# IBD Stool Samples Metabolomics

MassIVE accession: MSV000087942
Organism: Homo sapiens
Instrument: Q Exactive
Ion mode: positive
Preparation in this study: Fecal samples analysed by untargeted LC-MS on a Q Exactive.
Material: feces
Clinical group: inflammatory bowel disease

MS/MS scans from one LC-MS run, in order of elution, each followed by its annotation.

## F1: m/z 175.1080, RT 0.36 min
{60.0561, 17} {70.0655, 39} [C4H8N+] {72.0811, 100} [C4H10N+] {84.0809, 16} [C5H10N+ (C2H5NO3 lost)] {85.0286, 8} {87.0442, 8} [C4H7O2+ (C3H8N2O lost)] {113.0711, 17} [C5H9N2O+ (C2H6O2 lost)] {114.0551, 7} [C5H8NO2+ (C2H7NO lost)] {115.0868, 15} [C5H11N2O+ (C2H4O2 lost)] {116.0709, 21} [C5H10NO2+ (C2H5NO lost)] {118.0865, 68} [C5H12NO2+ (C2H3NO lost)] {120.0811, 18} {128.0710, 15} [C6H10NO2+ (CH5NO lost)] {129.1026, 82} [C6H13N2O+ (CH2O2 lost)] {130.0867, 13} [C6H12NO2+ (CH3NO lost)] {130.1059, 7} {130.1230, 41} {159.0766, 31} [C6H11N2O3+ (CH4 lost)]
-> Tentative: Gly-Val (C7H14N2O3, [M+H]+), O=C(CN)NC(C(=O)O)C(C)C, or a close isomer.

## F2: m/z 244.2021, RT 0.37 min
{70.0655, 11} [C4H8N+] {72.0811, 18} [C4H10N+] {84.0446, 7} [C4H6NO+] {84.0810, 18} [C5H10N+] {86.0966, 10} [C5H12N+] {100.0758, 99} [C5H10NO+] {101.0711, 9} [C4H9N2O+] {113.0348, 9} [C4H5N2O2+] {114.0916, 22} [C6H12NO+] {116.0709, 9} [C5H10NO2+] {118.0865, 8} [C5H12NO2+] {128.1073, 13} [C7H14NO+] {129.1026, 6} [C6H13N2O+] {130.0503, 6} {183.1134, 7} {198.1244, 12} {228.1345, 7} {244.2022, 100} [C12H26N3O2+ (precursor)]
-> Likely formula C12H25N3O2 ([M+H]+, ion C12H26N3O2+). Likely class: Carboxylic acids and derivatives.
Candidates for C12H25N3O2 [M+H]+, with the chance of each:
CCC(=O)NCCCCNCCCNC(C)=O (in silico), p=17%
CCC(=O)NCCCNCCCCNC(C)=O (in silico), p=4%
something else, p=79%

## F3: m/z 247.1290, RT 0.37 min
{70.0655, 13} [C4H8N+] {72.0811, 86} [C4H10N+] {84.0446, 42} [C4H6NO+] {84.0810, 29} [C5H10N+] {86.0966, 56} [C5H12N+] {101.0712, 18} [C4H9N2O+] {102.0551, 18} [C4H8NO2+] {118.0865, 56} [C5H12NO2+] {120.0810, 11} [C8H10N+] {129.1027, 13} [C6H13N2O+] {130.0503, 10} [C5H8NO3+] {130.0867, 8} [C6H12NO2+] {158.0968, 17} {183.1134, 100} [C9H15N2O2+ (CH2O2 + H2O lost)] {184.1168, 10} {224.9275, 10} {229.1185, 59} [C10H17N2O4+ (H2O lost)] {229.1544, 11}
-> Likely formula C10H18N2O5 ([M+H]+, ion C10H19N2O5+).
Candidates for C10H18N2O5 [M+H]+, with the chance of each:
H-glu-val-oh, CC(C)C(NC(=O)C(N)CCC(=O)O)C(=O)O, p=49%
gamma-glutamylvaline, CC(C)C(NC(=O)CCC(N)C(=O)O)C(=O)O, p=9%
something else, p=42%

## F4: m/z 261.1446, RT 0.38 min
{70.0655, 3} [C4H8N+] {72.0811, 6} [C4H10N+] {84.0446, 5} [C4H6NO+] {84.0809, 17} [C5H10N+] {85.0285, 3} [C4H5O2+] {86.0966, 100} [C5H12N+] {87.0999, 5} {99.0441, 3} {118.0865, 3} [C5H12NO2+] {129.1026, 8} [C6H13N2O+] {130.0504, 7} [C5H8NO3+] {130.0866, 7} [C6H12NO2+] {136.0762, 7} [C8H10NO+] {147.1130, 5} [C6H15N2O2+] {148.0607, 24} [C5H10NO4+] {215.1390, 3} [C10H19N2O3+ (CH2O2 lost)] {216.0328, 7} {261.1448, 12} [C11H21N2O5+ (precursor)]
-> C11H20N2O5, seen as [M+H]+. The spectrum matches Leu-Glu, CC(C)CC(N)C(=O)NC(CCC(=O)O)C(=O)O (MSI level 2). Regioisomers cannot be ruled out by MS2.

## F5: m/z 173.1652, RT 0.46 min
{69.0702, 2} {71.0495, 7} [C4H7O+] {86.0965, 100} [C5H12N+ (C4H9NO lost)] {87.0999, 5} {100.0758, 7} [C5H10NO+ (C4H11N lost)] {103.1231, 7} [C5H15N2+ (C4H6O lost)] {156.1384, 43} [C9H18NO+ (NH3 lost)] {157.1417, 5} {173.1652, 53} [C9H21N2O+ (precursor)]
-> Composition C9H21N2O+; not identified further. Likely class: Carboximidic acids and derivatives.

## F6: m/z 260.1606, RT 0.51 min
{69.0702, 4} [C5H9+] {83.0605, 38} [C4H7N2+] {84.0445, 38} [C4H6NO+] {84.0809, 3} {86.0965, 54} [C5H12N+] {101.0710, 7} [C4H9N2O+] {129.0661, 24} [C5H9N2O2+] {132.1022, 29} [C6H14NO2+] {143.1182, 20} [C7H15N2O+] {196.1450, 22} [C10H18N3O+ (CH2O2 + H2O lost)] {197.1290, 72} [C10H17N2O2+ (CH5NO2 lost)] {198.1324, 9} {225.1237, 4} {242.1500, 100} [C11H20N3O3+ (H2O lost)] {243.1342, 40} [C11H19N2O4+ (NH3 lost)] {243.1533, 15} {244.1378, 6} {260.1607, 3} [C11H22N3O4+ (precursor)]
-> Likely formula C11H21N3O4 ([M+H]+, ion C11H22N3O4+). Likely class: Carboxylic acids and derivatives.
Candidates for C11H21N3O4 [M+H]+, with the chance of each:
Gln-Ile, CCC(C)C(NC(=O)C(N)CCC(N)=O)C(=O)O, p=10%
Gln-Leu, CC(C)CC(NC(=O)C(N)CCC(N)=O)C(=O)O, p=6%
something else, p=84%

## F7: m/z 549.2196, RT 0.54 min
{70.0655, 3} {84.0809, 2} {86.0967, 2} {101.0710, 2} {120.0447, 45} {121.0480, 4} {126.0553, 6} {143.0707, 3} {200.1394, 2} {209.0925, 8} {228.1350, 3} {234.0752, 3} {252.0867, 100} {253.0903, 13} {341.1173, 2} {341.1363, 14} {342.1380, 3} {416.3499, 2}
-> Not annotated.

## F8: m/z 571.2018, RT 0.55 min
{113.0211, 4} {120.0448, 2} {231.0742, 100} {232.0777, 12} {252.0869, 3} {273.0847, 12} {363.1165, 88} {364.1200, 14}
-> Not annotated.

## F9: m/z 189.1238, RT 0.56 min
{69.0702, 4} {75.0556, 23} [C2H7N2O+] {86.0966, 100} [C5H12N+] {87.0999, 5} {120.0447, 52} {132.1023, 54} [C6H14NO2+ (C2H3NO lost)] {133.1056, 4} {143.1182, 79} [C7H15N2O+ (CH2O2 lost)] {144.1214, 6} {189.1237, 3} [C8H17N2O3+ (precursor)]
-> Likely formula C8H16N2O3 ([M+H]+, ion C8H17N2O3+). Likely class: Carboxylic acids and derivatives.
Candidates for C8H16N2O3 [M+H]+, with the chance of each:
Gly-Ile, CCC(C)C(NC(=O)CN)C(=O)O, p=15%
Gly-Leu, CC(C)CC(NC(=O)CN)C(=O)O, p=12%
something else, p=73%

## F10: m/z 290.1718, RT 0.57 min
{58.0656, 5} [C3H8N+] {60.0449, 7} [C2H6NO+] {70.0655, 6} [C4H8N+] {74.0603, 5} [C3H8NO+] {84.0809, 8} [C5H10N+] {86.0966, 53} [C5H12N+] {87.0554, 6} [C3H7N2O+] {87.0999, 4} {109.0763, 5} [C6H9N2+] {120.0657, 9} [C4H10NO3+] {128.1073, 5} [C7H14NO+] {143.1182, 47} [C7H15N2O+] {171.1129, 8} [C8H15N2O2+] {173.1288, 100} [C8H17N2O2+] {174.1323, 10} {201.1239, 19} [C9H17N2O3+ (C3H7NO2 lost)] {272.0920, 5} {272.1609, 7} [C12H22N3O4+ (H2O lost)]
-> Likely formula C12H23N3O5 ([M+H]+, ion C12H24N3O5+). Likely class: Carboxylic acids and derivatives.
Candidates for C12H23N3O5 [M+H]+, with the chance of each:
Leu-Ser-Ala, CC(C)CC(N)C(=O)NC(CO)C(=O)NC(C)C(=O)O, p=8%
Ser-Leu-Ala, CC(C)CC(NC(=O)C(N)CO)C(=O)NC(C)C(=O)O, p=7%
Gly-Leu-Thr, CC(C)CC(NC(=O)CN)C(=O)NC(C(=O)O)C(C)O, p=6%
something else, p=79%

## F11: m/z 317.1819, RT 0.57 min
{70.0655, 12} [C4H8N+] {72.0812, 12} [C4H10N+] {75.0556, 10} [C2H7N2O+] {84.0446, 9} [C4H6NO+] {84.0809, 15} [C5H10N+] {86.0966, 100} [C5H12N+] {87.0554, 11} [C3H7N2O+] {116.0709, 21} [C5H10NO2+] {120.0810, 10} [C8H10N+] {125.0237, 12} [C6H5O3+] {141.1028, 10} [C7H13N2O+] {143.1182, 25} [C7H15N2O+] {148.0609, 14} [C5H10NO4+] {154.0503, 10} [C7H8NO3+] {155.1182, 23} [C8H15N2O+] {183.1131, 20} [C9H15N2O2+] {200.1401, 76} [C9H18N3O2+] {228.1344, 17} [C10H18N3O3+ (C3H7NO2 lost)]
-> Likely formula C13H24N4O5 ([M+H]+, ion C13H25N4O5+).

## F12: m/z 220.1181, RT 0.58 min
{60.0448, 4} {69.0702, 4} [C5H9+] {72.0447, 7} [C3H6NO+] {85.0649, 7} [C5H9O+] {86.0966, 5} [C5H12N+] {90.0550, 100} [C3H8NO2+] {91.0584, 4} {95.0492, 4} [C6H7O+] {98.0238, 7} [C4H4NO2+] {103.0755, 6} [C5H11O2+ (piece *C(O)C(C)(C)CO)] {116.0345, 16} [C4H6NO3+ (piece *C(=O)NCCC(=O)O)] {124.0760, 10} [C7H10NO+ (C2H8O4 lost)] {142.0866, 6} [C7H12NO2+ (C2H6O3 lost)] {175.0870, 4} {184.0973, 23} [C9H14NO3+ (2 H2O lost)] {202.1079, 32} [C9H16NO4+ (H2O lost)] {203.1114, 3} {220.1181, 36} [C9H18NO5+ (precursor)]
-> [M+H]+ of pantothenic acid (C9H17NO5); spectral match. CC(C)(CO)C(O)C(=O)NCCC(=O)O. Compound class: Organooxygen compounds.

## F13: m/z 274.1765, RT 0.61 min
{60.0450, 8} [C2H6NO+] {69.0340, 6} [C4H5O+] {69.0451, 6} [C3H5N2+] {70.0656, 8} [C4H8N+] {72.0812, 13} [C4H10N+] {84.0810, 100} [C5H10N+] {86.0966, 89} [C5H12N+] {116.0711, 11} [C5H10NO2+] {120.0813, 20} [C8H10N+] {129.1028, 21} [C6H13N2O+] {132.1025, 20} [C6H14NO2+] {145.0611, 11} [C5H9N2O3+] {157.1338, 53} [C8H17N2O+] {158.1374, 8} {185.1293, 20} [C9H17N2O2+ (C3H7NO2 lost)] {231.1494, 9} {257.1038, 7} {259.1443, 26}
-> Likely formula C12H23N3O4 ([M+H]+, ion C12H24N3O4+).
Candidates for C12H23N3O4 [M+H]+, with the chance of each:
Ala-Leu-Ala, CC(C)CC(NC(=O)C(C)N)C(=O)NC(C)C(=O)O, p=17%
Ala-Ile-Ala, CCC(C)C(NC(=O)C(C)N)C(=O)NC(C)C(=O)O, p=10%
Ala-Ala-Ile, CCC(C)C(NC(=O)C(C)NC(=O)C(C)N)C(=O)O, p=7%
Leu-Ala-Ala, CC(C)CC(N)C(=O)NC(C)C(=O)NC(C)C(=O)O, p=4%
something else, p=62%

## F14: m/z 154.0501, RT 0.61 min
{51.9405, 2} {72.9374, 8} {80.0497, 2} [C5H6N+ (C2H2O3 lost)] {85.9456, 2} {90.9478, 5} {95.0494, 3} [C6H7O+ (CHNO2 lost)] {108.0446, 9} [C6H6NO+ (CH2O2 lost)] {110.0602, 3} [C6H8NO+ (CO2 lost)] {113.9640, 23} {114.0552, 2} {126.0553, 4} [C6H8NO2+ (CO lost)] {131.9746, 6} {136.0398, 29} [C7H6NO2+ (H2O lost)] {137.0434, 2} {137.0601, 2} {138.0190, 2} [C6H4NO3+ (CH4 lost)] {149.9619, 3} {154.0501, 100} [C7H8NO3+ (precursor)]
-> Likely formula C7H7NO3 ([M+H]+, ion C7H8NO3+). Likely class: Benzene and substituted derivatives.
Candidates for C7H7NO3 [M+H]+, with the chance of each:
5-Aminosalicylic acid, Nc1ccc(O)c(C(=O)O)c1, p=32%
Iso-maleimycin, O=C1NC(=O)C2=C1CC(O)C2, p=6%
2-Amino-5-hydroxybenzoic acid, Nc1ccc(O)cc1C(=O)O, p=6%
3-Hydroxyanthranilic acid, Nc1c(O)cccc1C(=O)O, p=6%
something else, p=50%

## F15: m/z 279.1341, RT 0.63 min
{70.0655, 11} [C4H8N+ pyrrolinium (proline/pyrrolidine immonium)] {72.0811, 7} [C4H10N+] {81.0337, 3} {84.0810, 2} [C5H10N+] {86.0966, 4} [C5H12N+] {91.0543, 3} [C7H7+ benzyl/tropylium] {114.0553, 3} [C5H8NO2+ (piece *N1CCCC1C(=O)O)] {116.0709, 80} [C5H10NO2+ (piece *N1CCCC1C(=O)O)] {117.0741, 4} {119.0494, 5} [C8H7O+] {120.0447, 37} {120.0812, 3} [C8H10N+ phenylalanine immonium] {136.0761, 100} [C8H10NO+ tyrosine immonium] {137.0795, 6} {147.0442, 3} [C9H7O2+] {191.0819, 4} {262.1070, 4} [C14H16NO4+ (NH3 lost)] {279.1334, 14} [C14H19N2O4+ (precursor)]
-> Putatively tyrosyl-proline (C14H18N2O4, [M+H]+): NC(Cc1ccc(O)cc1)C(=O)N1CCCC1C(=O)O. (Organic acids and derivatives > Carboxylic acids and derivatives)

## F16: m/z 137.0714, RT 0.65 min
{55.9350, 4} {67.0546, 3} [C5H7+ (C2H2N2O lost)] {81.0700, 4} [C6H9+ (CN2O lost)] {82.0652, 6} [C5H8N+ (C2HNO lost)] {91.0542, 13} {93.0700, 4} {94.0653, 14} [C6H8N+ (HNCO lost)] {95.0491, 4} [C6H7O+ (CH2N2 lost)] {95.0604, 32} [C5H7N2+ (C2H2O lost)] {96.0445, 13} [C5H6NO+ (C2H3N lost)] {109.0763, 4} [C6H9N2+ (CO lost)] {110.0603, 15} [C6H8NO+ (HCN lost)] {111.0556, 4} [C5H7N2O+ (C2H2 lost)] {113.9640, 4} {120.0447, 49} [C7H6NO+ (NH3 lost)] {121.0651, 23} {128.9510, 10} {137.0714, 100} [C7H9N2O+ (precursor)]
-> Composition C7H9N2O+; not identified further.

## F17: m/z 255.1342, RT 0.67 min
{84.0810, 100} [C5H10N+] {86.0966, 16} [C5H12N+] {89.0599, 10} [C4H9O2+] {98.0602, 13} [C5H8NO+] {120.0445, 31} [C7H6NO+] {121.0479, 9} {127.0393, 31} [C6H7O3+] {130.0866, 32} [C6H12NO2+] {148.1125, 36} [C10H14N+] {164.1073, 22} [C10H14NO+ (C2H5NO3 lost)] {182.1183, 9} [C10H16NO2+ (C2H3NO2 lost)] {191.1183, 85} [C11H15N2O+ (CH2O2 + H2O lost)] {192.1220, 9} {227.1391, 97} [C11H19N2O3+ (CO lost)] {228.1423, 12} {237.1235, 10} [C12H17N2O3+ (H2O lost)] {239.1491, 8} {255.1341, 70} [C12H19N2O4+ (precursor)]
-> Composition C12H19N2O4+; not identified further. Likely class: Carboxylic acids and derivatives.

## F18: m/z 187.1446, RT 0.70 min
{55.9349, 18} {72.0811, 16} [C4H10N+] {86.0965, 100} [C5H12N+] {90.9477, 11} {105.9351, 11} {114.0917, 10} [C6H12NO+ (piece *CCCCNC(C)=O)] {119.9754, 13} {123.9457, 12} {128.1073, 87} [C7H14NO+ (piece *CCCCCNC(C)=O)] {128.9511, 20} {132.1023, 18} [C6H14NO2+ (C3H5N lost)] {135.9459, 8} {143.1180, 9} [C7H15N2O+ (C2H4O lost)] {145.1339, 96} [C7H17N2O+ (C2H2O lost)] {146.9616, 10} {163.9404, 26} {181.9510, 10} {187.1445, 25} [C9H19N2O2+ (precursor)]
-> N-(5-acetamidopentyl)acetamide, CC(=O)NCCCCCNC(C)=O; C9H18N2O2, [M+H]+. No standard was run. Likely class: Carboxylic acids and derivatives.
Candidates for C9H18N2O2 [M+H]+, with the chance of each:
N-(5-acetamidopentyl)acetamide, CC(=O)NCCCCCNC(C)=O, p=94%
something else, p=6%

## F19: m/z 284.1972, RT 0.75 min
{70.0656, 8} [C4H8N+] {73.0287, 12} [C3H5O2+] {81.0450, 14} [C4H5N2+] {84.0811, 7} [C5H10N+] {89.0598, 8} {107.0606, 23} [C6H7N2+] {110.0713, 6} [C5H8N3+] {124.0872, 36} [C6H10N3+] {125.0713, 20} [C6H9N2O+] {142.0978, 37} [C6H12N3O+] {154.0502, 15} [C7H8NO3+] {188.0710, 6} {248.1760, 15} [C14H22N3O+ (2 H2O lost)] {249.0872, 22} {266.1866, 100} [C14H24N3O2+ (H2O lost)] {267.1901, 17} {268.0818, 6} {284.1971, 66} [C14H26N3O3+ (precursor)]
-> Likely formula C14H25N3O3 ([M+H]+, ion C14H26N3O3+).
Candidates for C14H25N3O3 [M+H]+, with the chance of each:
O=C(CCCCCCCO)NC(CO)Cc1cnc[nH]1 (in silico), p=6%
CCC(O)CCCCC(=O)NC(CO)Cc1cnc[nH]1 (in silico), p=5%
something else, p=89%

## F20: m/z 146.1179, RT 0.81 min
{72.0811, 19} [C4H10N+ (C3H6O2 lost)] {84.0446, 10} [C4H6NO+ (C3H10O lost)] {84.0809, 20} [C5H10N+ (C2H6O2 lost)] {86.0966, 100} [C5H12N+ (C2H4O2 lost)] {87.0999, 5} {97.0077, 5} {100.0759, 5} [C5H10NO+ (C2H6O lost)] {100.1122, 18} [C6H14N+ (CH2O2 lost)] {101.1155, 2} {102.0551, 3} {112.1124, 4} {118.9677, 2} {123.9649, 4} {128.1073, 10} [C7H14NO+ (H2O lost)] {129.1390, 3} {130.0082, 2} {130.0868, 9} [C6H12NO2+ (CH4 lost)] {146.1179, 8} [C7H16NO2+ (precursor)]
-> Composition C7H16NO2+; not identified further. Likely class: Carboxylic acids and derivatives.

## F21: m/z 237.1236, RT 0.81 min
{72.0811, 7} [C4H10N+] {84.0809, 15} [C5H10N+] {89.0598, 12} {90.9768, 11} {94.0652, 8} [C6H8N+] {132.0480, 6} {148.1124, 88} [C10H14N+ (C2H3NO3 lost)] {149.1156, 12} {158.0966, 14} [C11H12N+ (CH5NO3 lost)] {175.1234, 100} [C11H15N2+ (CH2O3 lost)] {176.1075, 10} [C11H14NO+ (CH3NO2 lost)] {176.1270, 8} {192.0662, 19} [C10H10NO3+ (C2H7N lost)] {192.1495, 5} {193.1343, 6} [C11H17N2O+ (CO2 lost)] {213.9233, 10} {220.1337, 10} {237.1237, 7} [C12H17N2O3+ (precursor)]
-> Composition C12H17N2O3+; not identified further.
Candidates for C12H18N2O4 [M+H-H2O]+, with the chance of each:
pyrraline, NC(CCCCn1c(C=O)ccc1CO)C(=O)O, p=15%
something else, p=85%

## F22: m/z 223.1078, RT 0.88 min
{93.0700, 3} [C7H9+] {113.9639, 7} {120.0446, 9} {120.0811, 100} [C8H10N+] {121.0845, 9} {137.9647, 4} {141.9589, 8} {155.9751, 12} {156.9828, 5} {159.9695, 5} {165.0549, 8} [C9H9O3+ (C2H6N2 lost)] {166.0865, 65} [C9H12NO2+ (C2H3NO lost)] {167.0897, 8} {177.1026, 24} [C10H13N2O+ (CH2O2 lost)] {177.9568, 7} {200.9730, 8} {206.0816, 4} [C11H12NO3+ (NH3 lost)] {223.1080, 4} [C11H15N2O3+ (precursor)]
-> [M+H]+ of C11H14N2O3. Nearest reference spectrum Glycyl-L-phenylalanine, C(N)C(=O)NC(Cc1ccccc1)C(=O)O; the fit is partial, so an isomer is as likely.

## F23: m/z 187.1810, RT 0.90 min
{55.9349, 14} {57.0704, 7} [C4H9+] {72.0811, 7} [C4H10N+] {85.0650, 9} [C5H9O+] {86.0965, 100} [C5H12N+] {87.0999, 7} {90.9477, 8} {103.1231, 11} [C5H15N2+ (C5H8O lost)] {105.9350, 11} {114.0916, 5} [C6H12NO+ (C4H11N lost)] {119.9754, 10} {123.9456, 11} {128.9510, 7} {135.9457, 9} {163.9404, 24} {170.1541, 41} [C10H20NO+ (NH3 lost)] {181.9512, 6} {187.1810, 58} [C10H23N2O+ (precursor)]
-> Likely formula C10H22N2O ([M+H]+, ion C10H23N2O+). Likely class: Carboximidic acids and derivatives.

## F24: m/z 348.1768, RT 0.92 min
{60.0448, 32} [C2H6NO+] {70.0654, 10} [C4H8N+] {72.0810, 10} [C4H10N+] {84.0445, 11} [C4H6NO+] {86.0965, 44} [C5H12N+] {91.8895, 10} {102.0551, 14} [C4H8NO2+] {116.0708, 18} [C5H10NO2+] {126.0554, 35} [C6H8NO2+] {132.1023, 42} [C6H14NO2+] {144.0660, 17} [C6H10NO3+] {154.0501, 37} [C7H8NO3+] {167.0819, 20} [C8H11N2O2+] {171.0766, 38} [C7H11N2O3+] {173.1289, 13} [C8H17N2O2+] {189.0874, 100} [C7H13N2O4+] {217.0821, 72} [C8H13N2O5+] {243.1350, 13} [C11H19N2O4+]
-> Likely formula C14H25N3O7 ([M+H]+, ion C14H26N3O7+).

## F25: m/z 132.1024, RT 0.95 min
{69.0703, 4} [C5H9+ (CH5NO2 lost)] {70.0655, 3} {72.0811, 4} [C4H10N+ (C2H4O2 lost)] {72.9375, 36} {86.0966, 100} [C5H12N+ (CH2O2 lost)] {87.0999, 6} {88.0043, 4} {90.9033, 3} {90.9477, 16} {97.0075, 2} {99.0034, 4} {106.9922, 4} {108.9584, 2} {113.9639, 31} {114.0917, 5} [C6H12NO+ (H2O lost)] {122.0195, 9} {125.0029, 5} {132.1024, 10} [C6H14NO2+ (precursor)]
-> Likely formula C6H13NO2 ([M+H]+, ion C6H14NO2+). Likely class: Carboxylic acids and derivatives.
Candidates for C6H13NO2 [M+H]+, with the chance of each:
Leucine, CC(C)CC(N)C(=O)O, p=14%
Isoleucine, CCC(C)C(N)C(=O)O, p=12%
Norleucine, CCCCC(N)C(=O)O, p=5%
something else, p=69%

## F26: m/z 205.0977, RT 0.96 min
{118.0653, 7} [C8H8N+ (C3H5NO2 lost)] {132.0811, 5} [C9H10N+ (C2H3NO2 lost)] {144.0811, 12} [C10H10N+ (CH3NO2 lost)] {146.0604, 74} [C9H8NO+ (C2H5NO lost)] {147.0637, 7} {159.0918, 8} [C10H11N2+ (CH2O2 lost)] {170.0602, 4} [C11H8NO+ (H2O + NH3 lost)] {188.0710, 100} [C11H10NO2+ (NH3 lost)] {189.0744, 14}
-> [M+H]+, C11H12N2O2, c1(CC(N)C(=O)O)c[nH]c2ccccc12, Tryptophan [level 2] The isomer O=C(O)CNCc1c[nH]c2ccccc12 fits about as well. (Organoheterocyclic compounds > Indoles and derivatives)

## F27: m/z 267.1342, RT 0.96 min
{56.0500, 16} [C3H6N+] {72.0812, 27} [C4H10N+] {74.0604, 100} [C3H8NO+] {84.0810, 7} [C5H10N+] {86.0966, 8} [C5H12N+] {96.0446, 8} [C5H6NO+] {99.0441, 8} {120.0811, 47} [C8H10N+] {136.0760, 7} [C8H10NO+] {137.0603, 19} [C8H9O2+] {166.0867, 55} [C9H12NO2+] {167.0900, 10} {167.1154, 6} {217.0353, 6} {221.1286, 11} [C12H17N2O2+ (CH2O2 lost)] {249.1238, 9} [C13H17N2O3+ (H2O lost)] {250.1443, 27} {267.1342, 31} [C13H19N2O4+ (precursor)]
-> Formula C13H18N2O4, ion [M+H]+. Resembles H-Thr-Phe-OH (CC(O)C(N)C(=O)NC(Cc1ccccc1)C(=O)O) but not peak for peak; possibly an isomer.

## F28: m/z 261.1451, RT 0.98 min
{56.0499, 5} [C3H6N+] {69.0702, 4} [C5H9+] {72.0811, 9} [C4H10N+] {81.0337, 7} [C5H5O+] {84.0445, 16} [C4H6NO+] {84.0809, 10} [C5H10N+] {86.0965, 100} [C5H12N+] {120.0810, 6} [C8H10N+] {129.1026, 6} [C6H13N2O+] {130.0866, 5} [C6H12NO2+] {132.1023, 37} [C6H14NO2+] {150.0586, 5} {167.0815, 9} [C8H11N2O2+ (C3H10O3 lost)] {183.1130, 11} [C9H15N2O2+ (C2H6O3 lost)] {195.0763, 5} [C9H11N2O3+ (C2H10O2 lost)] {198.1129, 7} [C10H16NO3+ (CH5NO2 lost)] {244.1177, 5} [C11H18NO5+ (NH3 lost)] {261.1449, 7} [C11H21N2O5+ (precursor)]
-> Likely formula C11H20N2O5 ([M+H]+, ion C11H21N2O5+). Likely class: Carboxylic acids and derivatives.
Candidates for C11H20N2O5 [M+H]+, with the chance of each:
gamma-Glutamylleucine, CC(C)CC(NC(=O)CCC(N)C(=O)O)C(=O)O, p=18%
gamma-Glu-Ile, CCC(C)C(NC(=O)CCC(N)C(=O)O)C(=O)O, p=11%
2-[[(4S)-4-amino-4-carboxybutanoyl]amino]hexanoic acid, CCCCC(NC(=O)CCC(N)C(=O)O)C(=O)O, p=3%
something else, p=68%

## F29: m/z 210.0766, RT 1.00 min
{96.0445, 2} {118.0655, 3} {120.0447, 100} [C7H6NO+ (C3H6O3 lost)] {120.0809, 2} {121.0480, 14} {146.0604, 9} [C9H8NO+ (CH2O2 + H2O lost)] {148.0761, 8} [C9H10NO+ (CH2O3 lost)] {153.0423, 17} [C7H7NO3+•] {174.0554, 25} [C10H8NO2+ (2 H2O lost)] {175.0587, 3} {192.0660, 57} [C10H10NO3+ (H2O lost)] {193.0696, 6} {210.0765, 23} [C10H12NO4+ (precursor)]
-> Likely formula C10H11NO4 ([M+H]+, ion C10H12NO4+).
Candidates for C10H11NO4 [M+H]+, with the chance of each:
CC(=O)CNc1cc(C(=O)O)ccc1O, p=22%
something else, p=78%
